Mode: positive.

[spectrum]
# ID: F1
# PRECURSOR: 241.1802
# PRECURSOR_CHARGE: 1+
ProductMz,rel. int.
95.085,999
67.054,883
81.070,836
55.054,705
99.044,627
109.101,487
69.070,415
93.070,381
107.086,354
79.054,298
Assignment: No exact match. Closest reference: 12-Hydroxy lauric acid, O=C(O)CCCCCCCCCCCO ([M+H-H2O]+ 199.1693), shifted by +42.0106 (+C2H2O). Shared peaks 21, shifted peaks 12. Ion formula C14H25O3+. Treat the relationship as a lead only. It comes off at 8.1 min.
Peak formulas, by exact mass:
109.101 = C8H13+
107.086 = C8H11+
99.044 = C5H7O2+
95.085 = C7H11+
93.070 = C7H9+
81.070 = C6H9+
79.054 = C6H7+
69.070 = C5H9+
67.054 = C5H7+
55.054 = C4H7+

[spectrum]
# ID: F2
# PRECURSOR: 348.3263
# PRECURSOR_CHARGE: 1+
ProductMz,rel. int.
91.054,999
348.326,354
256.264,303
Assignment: The ion is C23H42NO+. Class: Benzene and substituted derivatives. It comes off at 8.1 min.
Peak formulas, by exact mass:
348.326 = C23H42NO+ (precursor)
256.264 = C16H34NO+ (loss of C7H8)
91.054 = C7H7+

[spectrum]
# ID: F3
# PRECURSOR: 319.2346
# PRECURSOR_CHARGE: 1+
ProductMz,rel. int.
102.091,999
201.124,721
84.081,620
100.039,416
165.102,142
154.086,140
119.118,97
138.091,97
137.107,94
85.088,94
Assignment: Likely formula C14H30N4O4 ([M+H]+, ion C14H31N4O4+). It comes off at 8.1 min.
Peak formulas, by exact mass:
201.124 = C9H17N2O3+
165.102 = C9H13N2O+
154.086 = C8H12NO2+
138.091 = C8H12NO+
137.107 = C8H13N2+
119.118 = C5H15N2O+
102.091 = C5H12NO+
100.039 = C4H6NO2+
84.081 = C5H10N+
Structure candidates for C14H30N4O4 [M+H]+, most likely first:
NCCCCCN(O)C(=O)CCC(=O)NCCCCCNO (in silico), p=17%
NCCCCCN(O)C(=O)CCC(=O)N(O)CCCCCN (in silico), p=4%
not listed, p=79%

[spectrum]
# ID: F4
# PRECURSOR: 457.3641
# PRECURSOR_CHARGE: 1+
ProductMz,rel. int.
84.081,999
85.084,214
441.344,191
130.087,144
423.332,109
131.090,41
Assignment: The ion is C25H49N2O5+. It comes off at 8.1 min.
Peak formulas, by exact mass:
130.087 = C6H12NO2+
84.081 = C5H10N+

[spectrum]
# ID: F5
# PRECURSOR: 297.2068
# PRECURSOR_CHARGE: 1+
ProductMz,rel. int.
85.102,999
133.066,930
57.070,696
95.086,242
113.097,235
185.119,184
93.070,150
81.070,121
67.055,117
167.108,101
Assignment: The ion is C17H29O4+. It comes off at 8.2 min.
Peak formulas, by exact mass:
133.066 = C9H9O+
113.097 = C7H13O+
95.086 = C7H11+
93.070 = C7H9+
85.102 = C6H13+
81.070 = C6H9+
67.055 = C5H7+
57.070 = C4H9+

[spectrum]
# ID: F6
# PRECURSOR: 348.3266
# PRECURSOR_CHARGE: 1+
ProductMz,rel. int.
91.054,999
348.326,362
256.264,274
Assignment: Likely formula C23H42NO ([M]+, ion C23H42NO+). Class: Benzene and substituted derivatives. It comes off at 8.2 min.
Peak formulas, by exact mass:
348.326 = C23H42NO+ (precursor)
256.264 = C16H34NO+ (loss of C7H8)
91.054 = C7H7+
Structure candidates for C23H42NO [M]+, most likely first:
CCCCCCCCCCCCC(O)C[N+](C)(C)Cc1ccccc1 (in silico), p=16%
not listed, p=84%

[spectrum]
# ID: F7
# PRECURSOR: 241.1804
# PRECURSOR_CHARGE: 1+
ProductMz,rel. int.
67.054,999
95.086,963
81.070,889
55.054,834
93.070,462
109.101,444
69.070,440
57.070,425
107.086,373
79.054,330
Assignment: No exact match. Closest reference: 12-Hydroxy lauric acid, O=C(O)CCCCCCCCCCCO ([M+H-H2O]+ 199.1693), shifted by +42.0106 (+C2H2O). (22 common, 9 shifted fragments) That gives C14H25O3+. The scaffold is a hypothesis. It comes off at 8.2 min.
Peak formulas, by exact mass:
109.101 = C8H13+
107.086 = C8H11+
95.086 = C7H11+
93.070 = C7H9+
81.070 = C6H9+
79.054 = C6H7+
69.070 = C5H9+
67.054 = C5H7+
57.070 = C4H9+
55.054 = C4H7+

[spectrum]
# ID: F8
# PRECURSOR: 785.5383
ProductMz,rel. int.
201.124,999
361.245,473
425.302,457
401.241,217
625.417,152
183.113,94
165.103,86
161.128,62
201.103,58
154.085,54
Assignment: Unassigned. It comes off at 8.2 min.

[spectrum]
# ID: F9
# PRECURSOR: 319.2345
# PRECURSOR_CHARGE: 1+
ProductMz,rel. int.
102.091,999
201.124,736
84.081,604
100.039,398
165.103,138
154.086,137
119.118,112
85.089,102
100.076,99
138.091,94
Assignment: Likely formula C14H30N4O4 ([M+H]+, ion C14H31N4O4+). It comes off at 8.3 min.
Peak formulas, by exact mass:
201.124 = C9H17N2O3+
165.103 = C9H13N2O+
154.086 = C8H12NO2+
138.091 = C8H12NO+
119.118 = C5H15N2O+
102.091 = C5H12NO+
100.076 = C5H10NO+
100.039 = C4H6NO2+
84.081 = C5H10N+
Structure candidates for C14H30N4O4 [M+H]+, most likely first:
NCCCCCN(O)C(=O)CCC(=O)NCCCCCNO (in silico), p=17%
NCCCCCN(O)C(=O)CCC(=O)N(O)CCCCCN (in silico), p=4%
not listed, p=79%

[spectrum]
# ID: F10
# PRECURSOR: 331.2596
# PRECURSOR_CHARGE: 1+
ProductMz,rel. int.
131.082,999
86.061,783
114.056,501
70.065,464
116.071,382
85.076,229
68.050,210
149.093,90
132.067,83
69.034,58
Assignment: Likely formula C17H34N2O4 ([M+H]+, ion C17H35N2O4+). It comes off at 8.3 min.
Peak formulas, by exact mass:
132.067 = C5H10NO3+
131.082 = C5H11N2O2+
116.071 = C5H10NO2+
114.056 = C5H8NO2+
86.061 = C4H8NO+
85.076 = C4H9N2+
70.065 = C4H8N+
69.034 = C4H5O+
68.050 = C4H6N+

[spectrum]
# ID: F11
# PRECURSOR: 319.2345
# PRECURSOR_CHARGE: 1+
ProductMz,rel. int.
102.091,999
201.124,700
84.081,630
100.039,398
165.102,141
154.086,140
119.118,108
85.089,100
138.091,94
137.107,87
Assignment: Likely formula C14H30N4O4 ([M+H]+, ion C14H31N4O4+). It comes off at 8.4 min.
Peak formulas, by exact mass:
201.124 = C9H17N2O3+
165.102 = C9H13N2O+
154.086 = C8H12NO2+
138.091 = C8H12NO+
137.107 = C8H13N2+
119.118 = C5H15N2O+
102.091 = C5H12NO+
100.039 = C4H6NO2+
84.081 = C5H10N+
Structure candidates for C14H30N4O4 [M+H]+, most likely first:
NCCCCCN(O)C(=O)CCC(=O)NCCCCCNO (in silico), p=17%
NCCCCCN(O)C(=O)CCC(=O)N(O)CCCCCN (in silico), p=4%
not listed, p=79%

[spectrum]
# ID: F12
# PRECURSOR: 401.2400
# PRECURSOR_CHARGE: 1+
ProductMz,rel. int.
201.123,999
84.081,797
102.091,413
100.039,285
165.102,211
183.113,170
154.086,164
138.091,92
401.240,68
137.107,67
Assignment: Formula C18H32N4O6, ion [M+H]+. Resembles Bisucaberin (O=C1CCC(=O)N(O)CCCCCNC(=O)CCC(=O)N(O)CCCCCN1) but not peak for peak; possibly an isomer. Belongs to Phenylpropanoids and polyketides / Macrolactams. It comes off at 8.4 min.
Peak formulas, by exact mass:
401.240 = C18H33N4O6+ (precursor)
201.123 = C9H17N2O3+
183.113 = C9H15N2O2+
165.102 = C9H13N2O+
154.086 = C8H12NO2+
138.091 = C8H12NO+
137.107 = C8H13N2+
102.091 = C5H12NO+
100.039 = C4H6NO2+
84.081 = C5H10N+

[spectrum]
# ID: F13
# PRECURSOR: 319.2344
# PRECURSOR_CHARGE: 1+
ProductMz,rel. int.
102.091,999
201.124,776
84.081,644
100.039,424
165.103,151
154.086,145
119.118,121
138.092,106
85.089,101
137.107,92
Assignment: Likely formula C14H30N4O4 ([M+H]+, ion C14H31N4O4+). It comes off at 8.5 min.
Peak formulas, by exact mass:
201.124 = C9H17N2O3+
165.103 = C9H13N2O+
154.086 = C8H12NO2+
138.092 = C8H12NO+
137.107 = C8H13N2+
119.118 = C5H15N2O+
102.091 = C5H12NO+
100.039 = C4H6NO2+
84.081 = C5H10N+
Structure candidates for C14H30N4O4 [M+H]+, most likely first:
NCCCCCN(O)C(=O)CCC(=O)NCCCCCNO (in silico), p=17%
NCCCCCN(O)C(=O)CCC(=O)N(O)CCCCCN (in silico), p=4%
not listed, p=79%

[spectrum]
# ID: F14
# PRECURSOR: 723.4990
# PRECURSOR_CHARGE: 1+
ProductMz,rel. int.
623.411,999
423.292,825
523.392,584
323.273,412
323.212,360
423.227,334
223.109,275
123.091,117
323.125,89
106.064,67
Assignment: Unassigned. It comes off at 8.5 min.

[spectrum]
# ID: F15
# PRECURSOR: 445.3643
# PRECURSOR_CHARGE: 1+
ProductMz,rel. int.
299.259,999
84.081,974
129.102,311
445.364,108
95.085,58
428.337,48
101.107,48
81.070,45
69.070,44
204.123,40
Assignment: Best ion formula, uncertain: C24H49N2O5+. It comes off at 8.5 min.
Peak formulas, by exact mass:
445.364 = C24H49N2O5+ (precursor)
428.337 = C24H46NO5+ (loss of NH3)
299.259 = C18H35O3+
204.123 = C9H18NO4+
129.102 = C6H13N2O+
101.107 = C5H13N2+
95.085 = C7H11+
84.081 = C5H10N+
81.070 = C6H9+
69.070 = C5H9+

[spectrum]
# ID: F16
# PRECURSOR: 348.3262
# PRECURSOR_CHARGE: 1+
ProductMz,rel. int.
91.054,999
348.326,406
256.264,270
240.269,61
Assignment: The ion is C23H42NO+. Class: Benzene and substituted derivatives. It comes off at 8.5 min.
Peak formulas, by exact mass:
348.326 = C23H42NO+ (precursor)
256.264 = C16H34NO+ (loss of C7H8)
240.269 = C16H34N+
91.054 = C7H7+

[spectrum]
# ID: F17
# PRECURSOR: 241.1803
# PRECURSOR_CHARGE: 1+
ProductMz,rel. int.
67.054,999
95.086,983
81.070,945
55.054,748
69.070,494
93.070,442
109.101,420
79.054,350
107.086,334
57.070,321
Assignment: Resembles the [M+H-H2O]+ spectrum of 12-Hydroxy lauric acid (O=C(O)CCCCCCCCCCCO, m/z 199.1693); the precursor differs by +C2H2O. (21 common, 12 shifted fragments) That gives C14H25O3+. The formula is firmer than the structure. It comes off at 8.6 min.
Peak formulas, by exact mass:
109.101 = C8H13+
107.086 = C8H11+
95.086 = C7H11+
93.070 = C7H9+
81.070 = C6H9+
79.054 = C6H7+
69.070 = C5H9+
67.054 = C5H7+
57.070 = C4H9+
55.054 = C4H7+

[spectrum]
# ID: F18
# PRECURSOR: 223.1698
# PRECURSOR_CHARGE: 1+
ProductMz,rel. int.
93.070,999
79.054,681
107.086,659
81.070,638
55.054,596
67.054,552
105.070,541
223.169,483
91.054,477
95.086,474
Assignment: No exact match. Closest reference: b-Caryophyllene oxide, C=C1CCC2OC2(C)CCC2C1CC2(C)C ([M+H]+ 221.1900), shifted by +1.9793 (+O -CH2). 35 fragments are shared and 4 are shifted. That gives C14H22O2 ([M+H]+). The scaffold is a hypothesis. It comes off at 8.6 min.
Peak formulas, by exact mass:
223.169 = C14H23O2+ (precursor)
107.086 = C8H11+
105.070 = C8H9+
95.086 = C7H11+
93.070 = C7H9+
91.054 = C7H7+
81.070 = C6H9+
79.054 = C6H7+
67.054 = C5H7+
55.054 = C4H7+

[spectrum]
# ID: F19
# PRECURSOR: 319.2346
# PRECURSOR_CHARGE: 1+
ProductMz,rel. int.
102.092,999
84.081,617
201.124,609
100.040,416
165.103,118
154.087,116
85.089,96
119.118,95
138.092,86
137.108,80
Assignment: Likely formula C14H30N4O4 ([M+H]+, ion C14H31N4O4+). It comes off at 8.7 min.
Peak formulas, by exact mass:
201.124 = C9H17N2O3+
165.103 = C9H13N2O+
154.087 = C8H12NO2+
138.092 = C8H12NO+
137.108 = C8H13N2+
119.118 = C5H15N2O+
102.092 = C5H12NO+
100.040 = C4H6NO2+
84.081 = C5H10N+
Structure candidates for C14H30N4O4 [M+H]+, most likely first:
NCCCCCN(O)C(=O)CCC(=O)NCCCCCNO (in silico), p=17%
NCCCCCN(O)C(=O)CCC(=O)N(O)CCCCCN (in silico), p=4%
not listed, p=79%

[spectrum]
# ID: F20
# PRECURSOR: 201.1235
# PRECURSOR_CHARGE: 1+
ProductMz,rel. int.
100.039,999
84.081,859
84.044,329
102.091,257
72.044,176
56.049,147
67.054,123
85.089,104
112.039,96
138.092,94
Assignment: The ion is C9H17N2O3+. It comes off at 8.7 min.
Peak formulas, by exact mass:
138.092 = C8H12NO+ (loss of CH5NO2)
112.039 = C5H6NO2+ (loss of C4H11NO)
102.091 = C5H12NO+ (loss of C4H5NO2)
100.039 = C4H6NO2+
84.081 = C5H10N+
84.044 = C4H6NO+
72.044 = C3H6NO+
67.054 = C5H7+
56.049 = C3H6N+
Structure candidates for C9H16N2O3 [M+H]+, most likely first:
1-[5-(hydroxyamino)pentyl]pyrrolidine-2,5-dione, O=C1CCC(=O)N1CCCCCNO, p=23%
not listed, p=77%

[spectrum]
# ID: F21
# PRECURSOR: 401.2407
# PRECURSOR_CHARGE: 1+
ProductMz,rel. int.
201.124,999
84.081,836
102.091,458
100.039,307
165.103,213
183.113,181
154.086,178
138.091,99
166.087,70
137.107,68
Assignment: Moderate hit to Bisucaberin, C1CC(=O)NCCCCCN(O)C(=O)CCC(=O)NCCCCCN(O)C1=O; C18H32N4O6 as [M+H]+. The formula is firmer than the structure. Belongs to Phenylpropanoids and polyketides > Macrolactams. It comes off at 8.7 min.
Peak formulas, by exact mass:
201.124 = C9H17N2O3+
183.113 = C9H15N2O2+
166.087 = C9H12NO2+
165.103 = C9H13N2O+
154.086 = C8H12NO2+
138.091 = C8H12NO+
137.107 = C8H13N2+
102.091 = C5H12NO+
100.039 = C4H6NO2+
84.081 = C5H10N+

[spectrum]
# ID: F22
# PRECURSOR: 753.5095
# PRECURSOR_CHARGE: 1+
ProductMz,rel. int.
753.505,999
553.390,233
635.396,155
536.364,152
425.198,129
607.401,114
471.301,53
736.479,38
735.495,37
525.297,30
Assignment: Not annotated. It comes off at 8.7 min.

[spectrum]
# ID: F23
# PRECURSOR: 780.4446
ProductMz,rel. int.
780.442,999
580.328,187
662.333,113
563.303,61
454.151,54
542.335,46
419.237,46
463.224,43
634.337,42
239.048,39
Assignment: Not annotated. It comes off at 8.8 min.

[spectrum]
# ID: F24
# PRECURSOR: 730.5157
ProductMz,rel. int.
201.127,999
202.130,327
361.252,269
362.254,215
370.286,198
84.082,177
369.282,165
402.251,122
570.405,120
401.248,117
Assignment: Unknown. It comes off at 8.9 min.

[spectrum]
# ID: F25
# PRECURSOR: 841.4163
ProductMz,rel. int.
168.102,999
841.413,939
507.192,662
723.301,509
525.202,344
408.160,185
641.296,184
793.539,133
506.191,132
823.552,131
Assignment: Not annotated. It comes off at 8.9 min.

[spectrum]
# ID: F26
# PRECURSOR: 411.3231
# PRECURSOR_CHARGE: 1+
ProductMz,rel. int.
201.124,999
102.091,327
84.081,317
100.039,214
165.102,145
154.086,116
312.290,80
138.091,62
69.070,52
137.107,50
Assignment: The ion is C23H43N2O4+. It comes off at 8.9 min.
Peak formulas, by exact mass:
312.290 = C19H38NO2+ (loss of C4H5NO2)
201.124 = C9H17N2O3+
165.102 = C9H13N2O+
154.086 = C8H12NO2+
138.091 = C8H12NO+
137.107 = C8H13N2+
102.091 = C5H12NO+
100.039 = C4H6NO2+
84.081 = C5H10N+
69.070 = C5H9+

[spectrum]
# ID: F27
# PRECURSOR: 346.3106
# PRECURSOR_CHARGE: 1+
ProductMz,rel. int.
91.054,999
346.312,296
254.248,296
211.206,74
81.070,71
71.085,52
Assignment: Likely formula C23H40NO ([M]+, ion C23H40NO+). Class: Benzene and substituted derivatives. It comes off at 8.9 min.
Peak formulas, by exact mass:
346.312 = C23H40NO+ (precursor)
254.248 = C16H32NO+ (loss of C7H8)
211.206 = C14H27O+
91.054 = C7H7+
81.070 = C6H9+
71.085 = C5H11+
Structure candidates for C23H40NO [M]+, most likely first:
CC(=O)CCCCCCCCCCCC[N+](C)(C)Cc1ccccc1, p=6%
CCCCCCCCCCCC(=O)CC[N+](C)(C)Cc1ccccc1 (in silico), p=4%
CCCCCCCCC(=O)CCCCC[N+](C)(C)Cc1ccccc1 (in silico), p=3%
not listed, p=87%

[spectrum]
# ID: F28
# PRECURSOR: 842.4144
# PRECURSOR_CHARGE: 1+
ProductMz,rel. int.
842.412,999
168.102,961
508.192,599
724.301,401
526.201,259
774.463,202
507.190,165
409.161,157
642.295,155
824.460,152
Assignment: No confident match or formula. It comes off at 8.9 min.

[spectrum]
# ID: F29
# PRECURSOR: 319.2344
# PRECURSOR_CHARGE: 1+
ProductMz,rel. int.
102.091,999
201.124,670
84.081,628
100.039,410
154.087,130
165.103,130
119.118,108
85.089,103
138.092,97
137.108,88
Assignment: Likely formula C14H30N4O4 ([M+H]+, ion C14H31N4O4+). It comes off at 8.9 min.
Peak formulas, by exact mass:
201.124 = C9H17N2O3+
165.103 = C9H13N2O+
154.087 = C8H12NO2+
138.092 = C8H12NO+
137.108 = C8H13N2+
119.118 = C5H15N2O+
102.091 = C5H12NO+
100.039 = C4H6NO2+
84.081 = C5H10N+
Structure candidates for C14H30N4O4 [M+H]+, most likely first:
NCCCCCN(O)C(=O)CCC(=O)NCCCCCNO (in silico), p=17%
NCCCCCN(O)C(=O)CCC(=O)N(O)CCCCCN (in silico), p=4%
not listed, p=79%

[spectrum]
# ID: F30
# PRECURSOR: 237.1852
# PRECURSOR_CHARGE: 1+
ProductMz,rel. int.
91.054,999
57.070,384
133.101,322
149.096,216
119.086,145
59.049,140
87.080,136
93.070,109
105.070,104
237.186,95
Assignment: The ion is C15H25O2+. It comes off at 9.0 min.
Peak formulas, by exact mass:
237.186 = C15H25O2+ (precursor)
149.096 = C10H13O+ (loss of C5H12O)
133.101 = C10H13+
119.086 = C9H11+
105.070 = C8H9+
93.070 = C7H9+
91.054 = C7H7+
87.080 = C5H11O+
59.049 = C3H7O+
57.070 = C4H9+

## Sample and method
Sample origin: Streptomyces coelicolor
MS platform: Orbitrap ID-X
Sample: extract: butanol; method: Orbitrap ID-X LC-MS/MS
Study: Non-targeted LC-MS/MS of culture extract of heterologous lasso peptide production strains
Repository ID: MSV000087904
